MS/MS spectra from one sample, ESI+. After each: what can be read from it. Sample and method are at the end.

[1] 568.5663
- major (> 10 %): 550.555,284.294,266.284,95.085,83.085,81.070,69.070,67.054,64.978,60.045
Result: Lipid Cer 36:0;O2 (C36H73NO3, [M+H]+); chains and positions are not fixed. Estimated probability 0.91.
Peak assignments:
60.045: C2H6NO+
67.054: C5H7+
69.070: C5H9+
81.070: C6H9+
83.085: C6H11+
95.085: C7H11+
266.284: C18H36N+
284.294: C18H38NO+
550.555: C36H72NO2+ (loss of H2O)

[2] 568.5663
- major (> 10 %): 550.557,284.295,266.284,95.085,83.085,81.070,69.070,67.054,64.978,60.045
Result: Lipid Cer 36:0;O2 (C36H73NO3, [M+H]+); chains and positions are not fixed. Estimated probability 0.90.
Peak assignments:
60.045: C2H6NO+
67.054: C5H7+
69.070: C5H9+
81.070: C6H9+
83.085: C6H11+
95.085: C7H11+
266.284: C18H36N+
284.295: C18H38NO+
550.557: C36H72NO2+ (loss of H2O)

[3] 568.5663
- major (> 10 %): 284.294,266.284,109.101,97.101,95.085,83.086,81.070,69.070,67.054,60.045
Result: C36H73NO3, [M+H]+: Cer 36:0;O2 or an isomer (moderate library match). Compound class: ceramide.
Peak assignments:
95.085: C7H11+
97.101: C7H13+
109.101: C8H13+
266.284: C18H36N+
284.294: C18H38NO+

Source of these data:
Mass spectrometer: Q Exactive
Preparation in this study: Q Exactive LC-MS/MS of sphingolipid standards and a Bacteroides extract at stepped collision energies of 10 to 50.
Method: MS/MS collision energy 40
Material: C18 dihydroceramide d18:0/18:0 standard
Run type: standard
Dataset: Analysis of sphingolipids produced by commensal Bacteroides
Tags: sphingolipids, bacteria, Bacteroides, microbiome, ceramides
